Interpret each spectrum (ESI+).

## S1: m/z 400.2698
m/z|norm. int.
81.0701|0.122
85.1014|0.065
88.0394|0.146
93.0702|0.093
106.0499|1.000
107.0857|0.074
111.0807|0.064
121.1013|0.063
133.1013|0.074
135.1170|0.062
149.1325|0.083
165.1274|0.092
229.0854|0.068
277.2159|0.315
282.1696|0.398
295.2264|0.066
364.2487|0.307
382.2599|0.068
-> Likely formula C21H37NO6 ([M+H]+, ion C21H38NO6+). RT = 210 s.
Peak assignments: 81.0701: C6H9+; 85.1014: C6H13+; 88.0394: C3H6NO2+; 93.0702: C7H9+; 106.0499: C3H8NO3+; 107.0857: C8H11+; 111.0807: C7H11O+; 121.1013: C9H13+; 133.1013: C10H13+; 135.1170: C10H15+; 149.1325: C11H17+; 165.1274: C11H17O+; 277.2159: C18H29O2+; 282.1696: C15H24NO4+; 295.2264: C18H31O3+; 364.2487: C21H34NO4+ loss of 2 H2O; 382.2599: C21H36NO5+ loss of H2O

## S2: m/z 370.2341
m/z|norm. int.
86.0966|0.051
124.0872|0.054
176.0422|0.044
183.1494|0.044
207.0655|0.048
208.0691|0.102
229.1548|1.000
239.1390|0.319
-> Likely formula C18H31N3O5 ([M+H]+, ion C18H32N3O5+). RT = 187 s.
Peak assignments: 86.0966: C5H12N+; 124.0872: C6H10N3+; 183.1494: C10H19N2O+; 229.1548: C11H21N2O3+; 239.1390: C12H19N2O3+

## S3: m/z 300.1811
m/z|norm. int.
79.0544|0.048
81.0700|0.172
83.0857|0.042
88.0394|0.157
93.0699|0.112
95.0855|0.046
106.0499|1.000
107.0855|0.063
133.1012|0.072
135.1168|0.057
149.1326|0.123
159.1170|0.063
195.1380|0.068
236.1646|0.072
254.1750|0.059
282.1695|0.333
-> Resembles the [M+H]+ spectrum of FA 11:1 amide of serine (m/z 272.1856); the precursor differs by +CO. 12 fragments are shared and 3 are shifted. Formula C15H25NO5, [M+H]+. Treat the relationship as a lead only. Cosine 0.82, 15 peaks. RT = 196 s.
Peak assignments: 79.0544: C6H7+; 81.0700: C6H9+; 83.0857: C6H11+; 88.0394: C3H6NO2+; 93.0699: C7H9+; 95.0855: C7H11+; 106.0499: C3H8NO3+; 107.0855: C8H11+; 149.1326: C11H17+; 195.1380: C12H19O2+; 236.1646: C14H22NO2+ loss of CH2O2 + H2O; 254.1750: C14H24NO3+ loss of CH2O2; 282.1695: C15H24NO4+ loss of H2O

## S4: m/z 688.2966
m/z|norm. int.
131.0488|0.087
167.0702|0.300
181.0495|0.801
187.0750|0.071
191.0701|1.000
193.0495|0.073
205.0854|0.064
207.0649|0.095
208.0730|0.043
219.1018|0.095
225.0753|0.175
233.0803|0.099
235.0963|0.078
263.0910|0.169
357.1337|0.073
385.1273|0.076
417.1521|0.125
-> Likely formula C35H42O13 ([M+NH4]+, ion C35H46NO13+). Class: Furanoid lignans. RT = 221 s.
Peak assignments: 131.0488: C9H7O+; 167.0702: C9H11O3+; 181.0495: C9H9O4+; 187.0750: C12H11O2+; 191.0701: C11H11O3+; 193.0495: C10H9O4+; 205.0854: C12H13O3+; 207.0649: C11H11O4+; 219.1018: C13H15O3+; 225.0753: C11H13O5+; 233.0803: C13H13O4+; 235.0963: C13H15O4+; 263.0910: C14H15O5+; 357.1337: C20H21O6+; 385.1273: C21H21O7+; 417.1521: C22H25O8+

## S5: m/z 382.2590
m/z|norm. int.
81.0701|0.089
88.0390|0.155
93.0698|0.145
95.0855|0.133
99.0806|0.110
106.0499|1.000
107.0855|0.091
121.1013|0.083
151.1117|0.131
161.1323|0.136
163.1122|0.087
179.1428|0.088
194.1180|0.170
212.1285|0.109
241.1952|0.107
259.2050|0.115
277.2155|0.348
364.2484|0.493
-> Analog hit: FA 18:2 amide of serine | [M+H]+ | delta +13.9793 | +O -H2. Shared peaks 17, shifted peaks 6. That gives C21H35NO5 ([M+H]+). Treat the relationship as a lead only. RT = 198 s.
Peak assignments: 81.0701: C6H9+; 88.0390: C3H6NO2+; 93.0698: C7H9+; 95.0855: C7H11+; 106.0499: C3H8NO3+; 107.0855: C8H11+; 121.1013: C9H13+; 151.1117: C10H15O+; 161.1323: C12H17+; 163.1122: C11H15O+; 259.2050: C18H27O+; 277.2155: C18H29O2+; 364.2484: C21H34NO4+ loss of H2O

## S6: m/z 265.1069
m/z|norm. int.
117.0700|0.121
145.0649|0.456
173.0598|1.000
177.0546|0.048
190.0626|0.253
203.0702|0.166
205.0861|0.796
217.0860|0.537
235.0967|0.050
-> The ion is C14H17O5+. RT = 198 s.
Peak assignments: 117.0700: C9H9+; 145.0649: C10H9O+; 173.0598: C11H9O2+ loss of C3H8O3; 177.0546: C10H9O3+ loss of C4H8O2; 190.0626: C11H10O3+•; 203.0702: C12H11O3+ loss of C2H6O2; 205.0861: C12H13O3+ loss of C2H4O2; 217.0860: C13H13O3+ loss of CH4O2; 235.0967: C13H15O4+ loss of CH2O

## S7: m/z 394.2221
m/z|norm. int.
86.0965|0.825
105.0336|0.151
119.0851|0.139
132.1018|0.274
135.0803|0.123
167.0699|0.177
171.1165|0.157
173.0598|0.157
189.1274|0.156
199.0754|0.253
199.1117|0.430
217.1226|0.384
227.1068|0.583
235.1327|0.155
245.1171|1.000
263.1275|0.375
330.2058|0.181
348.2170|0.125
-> Likely formula C21H31NO6 ([M+H]+, ion C21H32NO6+). RT = 190 s.
Peak assignments: 86.0965: C5H12N+; 105.0336: C7H5O+; 119.0851: C9H11+; 132.1018: C6H14NO2+; 135.0803: C9H11O+; 167.0699: C9H11O3+; 171.1165: C13H15+; 173.0598: C11H9O2+; 189.1274: C13H17O+; 199.0754: C13H11O2+; 199.1117: C14H15O+; 217.1226: C14H17O2+; 235.1327: C14H19O3+; 245.1171: C15H17O3+; 263.1275: C15H19O4+; 330.2058: C20H28NO3+ loss of CH2O2 + H2O; 348.2170: C20H30NO4+ loss of CH2O2

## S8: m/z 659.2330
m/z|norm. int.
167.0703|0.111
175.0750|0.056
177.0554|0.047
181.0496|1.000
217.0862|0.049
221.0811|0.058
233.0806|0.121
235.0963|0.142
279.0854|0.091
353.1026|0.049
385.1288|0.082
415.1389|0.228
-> Likely formula C33H38O14 ([M+H]+, ion C33H39O14+). RT = 202 s.
Peak assignments: 167.0703: C9H11O3+; 175.0750: C11H11O2+; 177.0554: C10H9O3+; 181.0496: C9H9O4+; 217.0862: C13H13O3+; 221.0811: C12H13O4+; 233.0806: C13H13O4+; 235.0963: C13H15O4+; 279.0854: C14H15O6+; 353.1026: C20H17O6+; 385.1288: C21H21O7+; 415.1389: C22H23O8+

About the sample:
Source: Zea mays, Bacillus subtilis
MS platform: Q-Exactive
Preparation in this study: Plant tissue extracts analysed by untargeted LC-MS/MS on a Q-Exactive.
Time: time point T3
Material: seed
Study: Corn Time Laps II
